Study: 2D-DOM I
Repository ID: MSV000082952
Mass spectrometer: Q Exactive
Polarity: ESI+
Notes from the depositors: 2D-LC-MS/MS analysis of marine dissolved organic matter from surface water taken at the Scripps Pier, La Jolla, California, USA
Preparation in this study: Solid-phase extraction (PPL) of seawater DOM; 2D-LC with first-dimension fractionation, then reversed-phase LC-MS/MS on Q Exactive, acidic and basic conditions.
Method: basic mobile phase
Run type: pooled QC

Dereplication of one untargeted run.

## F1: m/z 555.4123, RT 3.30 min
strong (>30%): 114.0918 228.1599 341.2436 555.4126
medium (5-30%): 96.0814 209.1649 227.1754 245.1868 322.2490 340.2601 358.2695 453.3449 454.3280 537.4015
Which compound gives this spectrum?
C29H55N4O6+; most likely C29H54N4O6 as [M+H]+. No structure assigned. Confidence 0.92.
Peaks: 96.0814 C6H10N+; 114.0918 C6H12NO+; 209.1649 C12H21N2O+; 227.1754 C12H23N2O2+; 228.1599 C12H22NO3+; 245.1868 C12H25N2O3+; 322.2490 C18H32N3O2+; 340.2601 C18H34N3O3+; 341.2436 C18H33N2O4+; 453.3449 C24H45N4O4+; 454.3280 C24H44N3O5+; 537.4015 C29H53N4O5+; 555.4126 C29H55N4O6+ (precursor)
Structure candidates for C29H54N4O6 [M+H]+, most likely first: CCCCC(=O)NCCCCCC(=O)NCCCCCC(=O)NCCCCCC(=O)NCCCCCC(=O)O (in silico), p=0.16; not listed, p=0.84

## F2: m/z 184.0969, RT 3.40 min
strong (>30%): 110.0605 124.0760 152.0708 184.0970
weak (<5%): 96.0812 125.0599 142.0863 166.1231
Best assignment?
C9H14NO3+; most likely C9H13NO3 as [M+H]+. No structure assigned. Confidence 0.82.
Peaks: 110.0605 C6H8NO+; 124.0760 C7H10NO+; 142.0863 C7H12NO2+; 152.0708 C8H10NO2+; 184.0970 C9H14NO3+ (precursor)

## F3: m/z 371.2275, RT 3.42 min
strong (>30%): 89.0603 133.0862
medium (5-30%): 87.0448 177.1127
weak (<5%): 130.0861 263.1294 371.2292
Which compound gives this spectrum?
The ion is C16H35O9+. Class: Organooxygen compounds. Confidence 0.99.
Peaks: 87.0448 C4H7O2+; 89.0603 C4H9O2+; 133.0862 C6H13O3+; 177.1127 C8H17O4+; 371.2292 C16H35O9+ (precursor)

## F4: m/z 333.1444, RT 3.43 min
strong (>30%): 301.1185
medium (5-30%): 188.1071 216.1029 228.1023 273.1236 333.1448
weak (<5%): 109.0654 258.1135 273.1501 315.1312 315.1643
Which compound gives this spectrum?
C17H21N2O5+; most likely C17H20N2O5 as [M+H]+. No structure assigned. Confidence 0.83.
Peaks: 188.1071 C12H14NO+; 216.1029 C13H14NO2+; 228.1023 C14H14NO2+; 258.1135 C15H16NO3+; 273.1236 C15H17N2O3+; 301.1185 C16H17N2O4+; 333.1448 C17H21N2O5+ (precursor)

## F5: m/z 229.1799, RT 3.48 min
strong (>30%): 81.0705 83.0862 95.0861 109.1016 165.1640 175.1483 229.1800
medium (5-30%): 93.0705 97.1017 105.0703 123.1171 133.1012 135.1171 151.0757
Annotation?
Level 3: related to the [M+H-H2O]+ ion of Brassylic acid, O=C(O)CCCCCCCCCCCC(=O)O, with +H2 (+2.0157 Da). Ion formula C13H25O3+. Probably two more hydrogens (a reduced form); the site is not known. The link is tentative.
Peaks: 81.0705 C6H9+; 83.0862 C6H11+; 93.0705 C7H9+; 95.0861 C7H11+; 97.1017 C7H13+; 105.0703 C8H9+; 109.1016 C8H13+; 123.1171 C9H15+; 133.1012 C10H13+; 135.1171 C10H15+; 165.1640 C12H21+; 175.1483 C13H19+; 229.1800 C13H25O3+ (precursor)

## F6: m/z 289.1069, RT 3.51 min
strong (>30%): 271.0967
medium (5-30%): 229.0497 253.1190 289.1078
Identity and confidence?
Best formula C16H16O5 as [M+H]+; not identified further.
Peaks: 229.0497 C13H9O4+; 271.0967 C16H15O4+; 289.1078 C16H17O5+ (precursor)

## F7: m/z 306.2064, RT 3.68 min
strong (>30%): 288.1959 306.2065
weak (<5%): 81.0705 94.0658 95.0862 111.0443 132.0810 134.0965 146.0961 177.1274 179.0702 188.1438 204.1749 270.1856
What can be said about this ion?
C18H28NO3+; most likely C18H27NO3 as [M+H]+. No structure assigned. Confidence 0.77.
Peaks: 81.0705 C6H9+; 94.0658 C6H8N+; 95.0862 C7H11+; 111.0443 C6H7O2+; 132.0810 C9H10N+; 134.0965 C9H12N+; 146.0961 C10H12N+; 179.0702 C10H11O3+; 188.1438 C13H18N+; 204.1749 C14H22N+; 270.1856 C18H24NO+; 288.1959 C18H26NO2+; 306.2065 C18H28NO3+ (precursor)

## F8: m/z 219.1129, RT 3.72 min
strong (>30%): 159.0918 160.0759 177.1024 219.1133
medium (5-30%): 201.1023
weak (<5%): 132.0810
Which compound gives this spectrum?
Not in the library, but it fragments like C5:0 Serotonin (CCCCC(=O)NCCc1c[nH]c2ccc(O)cc12) offset by -42.0470 = -C3H6. So [M+H]+ of C12H14N2O2. Treat the relationship as a lead only.
Peaks: 132.0810 C9H10N+; 159.0918 C10H11N2+; 160.0759 C10H10NO+; 177.1024 C10H13N2O+; 201.1023 C12H13N2O+; 219.1133 C12H15N2O2+ (precursor)

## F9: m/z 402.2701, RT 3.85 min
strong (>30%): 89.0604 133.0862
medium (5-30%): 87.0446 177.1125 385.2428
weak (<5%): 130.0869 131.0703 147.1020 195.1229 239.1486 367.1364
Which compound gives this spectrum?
C17H40NO9+; most likely C17H36O9 as [M+NH4]+. No structure assigned. Class: Organooxygen compounds. Confidence 0.96.
Peaks: 87.0446 C4H7O2+; 89.0604 C4H9O2+; 131.0703 C6H11O3+; 133.0862 C6H13O3+; 177.1125 C8H17O4+; 195.1229 C8H19O5+

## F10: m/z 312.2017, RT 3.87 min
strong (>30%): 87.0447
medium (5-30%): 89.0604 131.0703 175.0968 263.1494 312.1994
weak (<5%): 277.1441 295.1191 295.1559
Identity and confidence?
C13H30NO7+; most likely C13H26O7 as [M+NH4]+. No structure assigned. Class: Organooxygen compounds. Confidence 0.96.
Peaks: 87.0447 C4H7O2+; 89.0604 C4H9O2+; 131.0703 C6H11O3+; 263.1494 C12H23O6+; 312.1994 C13H30NO7+ (precursor)
Structure candidates for C13H26O7 [M+NH4]+, most likely first: COCCOCCOCCOCCOCCOC(C)=O, p=0.18; 2-methoxy-1,4,7,10,13,16-hexaoxacyclooctadecane, COC1COCCOCCOCCOCCOCCO1, p=0.07; COCCOCCOCCOCCOCCOCC=O, p=0.03; not listed, p=0.72

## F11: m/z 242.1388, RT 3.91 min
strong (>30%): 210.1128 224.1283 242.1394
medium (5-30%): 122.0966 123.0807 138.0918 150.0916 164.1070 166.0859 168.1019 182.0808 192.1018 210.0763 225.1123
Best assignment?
C12H20NO4+; most likely C12H19NO4 as [M+H]+. No structure assigned. Confidence 0.89.
Peaks: 122.0966 C8H12N+; 123.0807 C8H11O+; 138.0918 C8H12NO+; 150.0916 C9H12NO+; 164.1070 C10H14NO+; 166.0859 C9H12NO2+; 168.1019 C9H14NO2+; 182.0808 C9H12NO3+; 192.1018 C11H14NO2+; 210.1128 C11H16NO3+; 224.1283 C12H18NO3+; 225.1123 C12H17O4+; 242.1394 C12H20NO4+ (precursor)

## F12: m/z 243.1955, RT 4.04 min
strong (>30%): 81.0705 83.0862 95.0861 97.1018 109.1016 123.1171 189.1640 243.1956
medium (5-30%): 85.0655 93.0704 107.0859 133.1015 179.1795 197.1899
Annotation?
Level 3: related to the [M+H-H2O]+ ion of Brassylic acid, O=C(O)CCCCCCCCCCCC(=O)O, with +CH4 (+16.0313 Da). Ion formula C14H27O3+. The link is tentative.
Peaks: 81.0705 C6H9+; 83.0862 C6H11+; 85.0655 C5H9O+; 93.0704 C7H9+; 95.0861 C7H11+; 97.1018 C7H13+; 107.0859 C8H11+; 109.1016 C8H13+; 123.1171 C9H15+; 133.1015 C10H13+; 179.1795 C13H23+; 189.1640 C14H21+; 197.1899 C13H25O+; 243.1956 C14H27O3+ (precursor)

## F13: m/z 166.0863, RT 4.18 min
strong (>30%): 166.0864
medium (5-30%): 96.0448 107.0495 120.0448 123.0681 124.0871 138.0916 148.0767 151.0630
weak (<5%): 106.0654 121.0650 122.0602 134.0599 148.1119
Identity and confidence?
The ion is C9H12NO2+. Confidence 1.00.
Peaks: 96.0448 C5H6NO+; 106.0654 C7H8N+; 107.0495 C7H7O+; 120.0448 C7H6NO+; 121.0650 C8H9O+; 122.0602 C7H8NO+; 123.0681 C7H9NO+•; 134.0599 C8H8NO+; 138.0916 C8H12NO+; 148.0767 C9H10NO+; 151.0630 C8H9NO2+•; 166.0864 C9H12NO2+ (precursor)

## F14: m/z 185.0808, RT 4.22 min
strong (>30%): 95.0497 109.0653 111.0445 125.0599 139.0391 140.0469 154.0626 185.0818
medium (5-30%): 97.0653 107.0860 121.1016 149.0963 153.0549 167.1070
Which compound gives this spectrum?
C9H13O4+; most likely C9H12O4 as [M+H]+. No structure assigned. Confidence 1.00.
Peaks: 95.0497 C6H7O+; 97.0653 C6H9O+; 107.0860 C8H11+; 109.0653 C7H9O+; 111.0445 C6H7O2+; 125.0599 C7H9O2+; 139.0391 C7H7O3+; 140.0469 C7H8O3+•; 153.0549 C8H9O3+; 154.0626 C8H10O3+•; 185.0818 C9H13O4+ (precursor)
Structure candidates for C9H12O4 [M+H]+, most likely first: 3,4,5-Trimethoxyphenol, COc1cc(O)cc(OC)c1OC, p=0.16; (2,6-dimethoxyphenoxy)methanol, COc1cccc(OC)c1OCO, p=0.04; not listed, p=0.80

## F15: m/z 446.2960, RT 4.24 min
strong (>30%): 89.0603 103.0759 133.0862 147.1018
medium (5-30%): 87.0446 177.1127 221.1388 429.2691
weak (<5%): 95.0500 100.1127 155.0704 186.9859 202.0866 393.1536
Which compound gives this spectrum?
C19H44NO10+; most likely C19H40O10 as [M+NH4]+. No structure assigned. Class: Organooxygen compounds. Confidence 0.97.
Peaks: 87.0446 C4H7O2+; 89.0603 C4H9O2+; 103.0759 C5H11O2+; 133.0862 C6H13O3+; 147.1018 C7H15O3+; 177.1127 C8H17O4+; 221.1388 C10H21O5+; 429.2691 C19H41O10+
Structure candidates for C19H40O10 [M+NH4]+, most likely first: nonaethylene glycol monomethyl ether, COCCOCCOCCOCCOCCOCCOCCOCCOCCO, p=0.50; not listed, p=0.50

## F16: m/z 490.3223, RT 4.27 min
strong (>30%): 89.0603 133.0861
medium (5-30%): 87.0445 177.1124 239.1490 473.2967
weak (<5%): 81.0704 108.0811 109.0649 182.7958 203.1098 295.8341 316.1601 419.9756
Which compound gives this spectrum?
C21H48NO11+; most likely C21H44O11 as [M+NH4]+. No structure assigned. Class: Organooxygen compounds. Confidence 0.97.
Peaks: 81.0704 C6H9+; 87.0445 C4H7O2+; 89.0603 C4H9O2+; 133.0861 C6H13O3+; 177.1124 C8H17O4+; 239.1490 C10H23O6+; 316.1601 C11H26NO9+; 473.2967 C21H45O11+
Structure candidates for C21H44O11 [M+NH4]+, most likely first: COCCOCCOCCOCCOCCOCCOCCOCCOCCOCCO, p=0.30; OCCOCCOCCOCCOCCCOCCOCCOCCOCCOCCO (in silico), p=0.03; CC(O)COCCOCCOCCOCCOCCOCCOCCOCCOCCO, p=0.03; not listed, p=0.64

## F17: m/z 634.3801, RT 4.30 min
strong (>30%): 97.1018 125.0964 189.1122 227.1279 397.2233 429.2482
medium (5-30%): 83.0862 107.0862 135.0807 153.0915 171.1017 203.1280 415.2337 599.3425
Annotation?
C31H56NO12+; most likely C31H52O12 as [M+NH4]+. No structure assigned. Confidence 0.98.
Peaks: 83.0862 C6H11+; 97.1018 C7H13+; 107.0862 C8H11+; 125.0964 C8H13O+; 135.0807 C9H11O+; 153.0915 C9H13O2+; 171.1017 C9H15O3+; 189.1122 C9H17O4+; 203.1280 C10H19O4+; 227.1279 C12H19O4+; 397.2233 C21H33O7+; 415.2337 C21H35O8+; 429.2482 C22H37O8+; 599.3425 C31H51O11+

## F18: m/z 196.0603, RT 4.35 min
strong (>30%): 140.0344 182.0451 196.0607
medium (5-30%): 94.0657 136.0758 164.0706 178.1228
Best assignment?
The ion is C9H10NO4+. Class: Pyridines and derivatives. Confidence 1.00.
Peaks: 94.0657 C6H8N+; 140.0344 C6H6NO3+; 182.0451 C8H8NO4+; 196.0607 C9H10NO4+ (precursor)

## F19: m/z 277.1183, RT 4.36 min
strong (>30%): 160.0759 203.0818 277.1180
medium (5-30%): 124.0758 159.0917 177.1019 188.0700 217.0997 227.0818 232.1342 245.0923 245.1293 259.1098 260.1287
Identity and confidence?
C14H17N2O4+; most likely C14H16N2O4 as [M+H]+. No structure assigned. Class: Indoles and derivatives. Confidence 0.95.
Peaks: 124.0758 C7H10NO+; 159.0917 C10H11N2+; 160.0759 C10H10NO+; 177.1019 C10H13N2O+; 203.0818 C11H11N2O2+; 227.0818 C13H11N2O2+; 245.0923 C13H13N2O3+; 277.1180 C14H17N2O4+ (precursor)
Structure candidates for C14H16N2O4 [M+H]+, most likely first: COC(=O)CC(=O)NCCc1c[nH]c2ccc(O)cc12 (in silico), p=0.15; Bufobutanoic Acid, O=C(O)CCC(=O)NCCc1c[nH]c2ccc(O)cc12, p=0.04; not listed, p=0.81

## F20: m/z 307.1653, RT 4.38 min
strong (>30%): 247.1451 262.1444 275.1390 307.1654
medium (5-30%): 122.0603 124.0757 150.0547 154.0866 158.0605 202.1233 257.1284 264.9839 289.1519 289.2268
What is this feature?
The ion is C16H23N2O4+. Confidence 0.98.
Peaks: 122.0603 C7H8NO+; 124.0757 C7H10NO+; 150.0547 C8H8NO2+; 154.0866 C8H12NO2+; 158.0605 C10H8NO+; 202.1233 C13H16NO+; 247.1451 C14H19N2O2+; 257.1284 C15H17N2O2+; 262.1444 C15H20NO3+; 275.1390 C15H19N2O3+; 307.1654 C16H23N2O4+ (precursor)

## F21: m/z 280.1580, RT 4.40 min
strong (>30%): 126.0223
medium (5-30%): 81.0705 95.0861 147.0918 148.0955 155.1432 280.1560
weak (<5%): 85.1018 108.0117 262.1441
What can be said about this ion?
C12H26NO4S+; most likely C12H25NO4S as [M+H]+. No structure assigned. Class: Fatty Acyls. Confidence 0.94.
Peaks: 81.0705 C6H9+; 85.1018 C6H13+; 95.0861 C7H11+; 126.0223 C2H8NO3S+; 155.1432 C10H19O+; 280.1560 C12H26NO4S+ (precursor)

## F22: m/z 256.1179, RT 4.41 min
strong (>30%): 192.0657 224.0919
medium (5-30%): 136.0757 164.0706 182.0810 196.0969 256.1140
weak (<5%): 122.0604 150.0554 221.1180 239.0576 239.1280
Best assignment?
C12H18NO5+; most likely C12H17NO5 as [M+H]+. No structure assigned. Confidence 0.93.
Peaks: 136.0757 C8H10NO+; 164.0706 C9H10NO2+; 182.0810 C9H12NO3+; 192.0657 C10H10NO3+; 196.0969 C10H14NO3+; 224.0919 C11H14NO4+
Structure candidates for C12H17NO5 [M+H]+, most likely first: COC(=O)CCC1(C)C=C(CC(=O)OC)NC1=O, p=0.08; COC(=O)C=C1CNC(=O)C1(C)CCC(=O)OC, p=0.06; COC(=O)CCC1C(=O)NC2(C)OC(=O)CC12C, p=0.04; not listed, p=0.82

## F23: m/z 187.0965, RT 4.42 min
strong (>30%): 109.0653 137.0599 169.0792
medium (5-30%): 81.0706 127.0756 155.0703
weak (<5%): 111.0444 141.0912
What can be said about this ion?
The ion is C9H15O4+. Confidence 1.00.
Peaks: 81.0706 C6H9+; 109.0653 C7H9O+; 111.0444 C6H7O2+; 127.0756 C7H11O2+; 137.0599 C8H9O2+; 155.0703 C8H11O3+

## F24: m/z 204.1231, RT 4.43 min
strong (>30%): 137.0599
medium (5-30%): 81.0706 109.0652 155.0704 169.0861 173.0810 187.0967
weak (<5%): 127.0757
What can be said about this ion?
The ion is C9H18NO4+. Confidence 1.00.
Peaks: 81.0706 C6H9+; 109.0652 C7H9O+; 137.0599 C8H9O2+; 155.0704 C8H11O3+; 169.0861 C9H13O3+; 173.0810 C8H13O4+; 187.0967 C9H15O4+

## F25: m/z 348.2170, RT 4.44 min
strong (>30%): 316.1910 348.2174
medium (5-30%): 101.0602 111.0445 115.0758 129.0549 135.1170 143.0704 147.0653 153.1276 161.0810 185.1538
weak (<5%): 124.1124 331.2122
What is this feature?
The ion is C20H30NO4+. Confidence 0.99.
Peaks: 101.0602 C5H9O2+; 111.0445 C6H7O2+; 115.0758 C6H11O2+; 129.0549 C6H9O3+; 135.1170 C10H15+; 143.0704 C7H11O3+; 147.0653 C6H11O4+; 153.1276 C10H17O+; 161.0810 C7H13O4+; 185.1538 C11H21O2+; 316.1910 C19H26NO3+; 348.2174 C20H30NO4+ (precursor)

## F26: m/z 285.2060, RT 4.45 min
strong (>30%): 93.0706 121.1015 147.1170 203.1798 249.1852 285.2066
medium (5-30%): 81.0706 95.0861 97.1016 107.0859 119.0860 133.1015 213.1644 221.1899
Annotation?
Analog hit: 8-hydroxy-8-(3-octyloxiran-2-yl)octanoic acid | CCCCCCCCC1OC1C(O)CCCCCCC(=O)O | [M+H]+ | delta -30.0470 | -C2H6. Formula C16H28O4, [M+H]+. Treat the relationship as a lead only.
Peaks: 81.0706 C6H9+; 93.0706 C7H9+; 95.0861 C7H11+; 97.1016 C7H13+; 107.0859 C8H11+; 119.0860 C9H11+; 121.1015 C9H13+; 147.1170 C11H15+; 203.1798 C15H23+; 213.1644 C16H21+; 221.1899 C15H25O+; 249.1852 C16H25O2+; 285.2066 C16H29O4+ (precursor)

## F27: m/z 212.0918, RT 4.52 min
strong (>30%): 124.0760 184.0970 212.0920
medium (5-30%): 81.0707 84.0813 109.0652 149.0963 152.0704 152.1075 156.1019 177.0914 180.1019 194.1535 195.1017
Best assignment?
The ion is C10H14NO4+. Confidence 0.99.
Peaks: 81.0707 C6H9+; 84.0813 C5H10N+; 109.0652 C7H9O+; 124.0760 C7H10NO+; 152.0704 C8H10NO2+; 156.1019 C8H14NO2+; 184.0970 C9H14NO3+; 212.0920 C10H14NO4+ (precursor)

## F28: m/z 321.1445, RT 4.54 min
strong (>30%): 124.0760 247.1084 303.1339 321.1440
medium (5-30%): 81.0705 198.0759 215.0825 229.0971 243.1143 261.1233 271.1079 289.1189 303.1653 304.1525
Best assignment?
C16H21N2O5+; most likely C16H20N2O5 as [M+H]+. No structure assigned. Confidence 0.71.
Peaks: 81.0705 C6H9+; 124.0760 C7H10NO+; 198.0759 C9H12NO4+; 215.0825 C12H11N2O2+; 229.0971 C13H13N2O2+; 243.1143 C14H15N2O2+; 247.1084 C13H15N2O3+; 261.1233 C14H17N2O3+; 271.1079 C15H15N2O3+; 289.1189 C15H17N2O4+; 303.1339 C16H19N2O4+; 321.1440 C16H21N2O5+ (precursor)

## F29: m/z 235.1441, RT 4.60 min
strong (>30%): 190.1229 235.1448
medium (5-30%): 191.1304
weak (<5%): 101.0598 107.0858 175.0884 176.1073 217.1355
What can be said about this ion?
The ion is C13H19N2O2+. Confidence 1.00.
Peaks: 107.0858 C8H11+; 176.1073 C11H14NO+; 190.1229 C12H16NO+; 235.1448 C13H19N2O2+ (precursor)

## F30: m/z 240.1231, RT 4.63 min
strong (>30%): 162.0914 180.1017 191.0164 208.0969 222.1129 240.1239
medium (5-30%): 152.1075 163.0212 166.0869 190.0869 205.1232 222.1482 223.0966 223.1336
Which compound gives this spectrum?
The ion is C12H18NO4+. Confidence 1.00.
Peaks: 152.1075 C9H14NO+; 162.0914 C10H12NO+; 166.0869 C9H12NO2+; 180.1017 C10H14NO2+; 190.0869 C11H12NO2+; 208.0969 C11H14NO3+; 222.1129 C12H16NO3+; 223.0966 C12H15O4+; 240.1239 C12H18NO4+ (precursor)

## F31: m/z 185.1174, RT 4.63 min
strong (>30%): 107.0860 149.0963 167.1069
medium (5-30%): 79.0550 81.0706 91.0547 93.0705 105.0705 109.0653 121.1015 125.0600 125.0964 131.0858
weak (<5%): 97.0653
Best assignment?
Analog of Loliolide (CC1(C)CC(O)CC2(C)OC(=O)C=C12); mass difference -12.0000, -C. Ion C10H17O3+, neutral C10H16O3. Treat the relationship as a lead only.
Peaks: 79.0550 C6H7+; 81.0706 C6H9+; 91.0547 C7H7+; 93.0705 C7H9+; 97.0653 C6H9O+; 105.0705 C8H9+; 107.0860 C8H11+; 109.0653 C7H9O+; 121.1015 C9H13+; 125.0600 C7H9O2+; 125.0964 C8H13O+; 131.0858 C10H11+; 149.0963 C10H13O+; 167.1069 C10H15O2+

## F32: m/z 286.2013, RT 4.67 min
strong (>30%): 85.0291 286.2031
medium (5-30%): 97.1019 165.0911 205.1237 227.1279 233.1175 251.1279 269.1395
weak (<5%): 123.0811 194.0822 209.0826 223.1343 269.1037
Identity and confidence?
Lipid: CAR 8:1 (C15H27NO4, [M+H]+).
Peaks: 85.0291 C4H5O2+; 97.1019 C7H13+; 123.0811 C8H11O+; 205.1237 C13H17O2+; 223.1343 C13H19O3+; 227.1279 C12H19O4+; 286.2031 C15H28NO4+ (precursor)

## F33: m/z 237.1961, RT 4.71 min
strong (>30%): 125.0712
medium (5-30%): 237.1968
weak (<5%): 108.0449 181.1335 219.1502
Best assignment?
C14H25N2O+; most likely C14H24N2O as [M+H]+. No structure assigned. Confidence 0.98.
Peaks: 125.0712 C6H9N2O+; 237.1968 C14H25N2O+ (precursor)
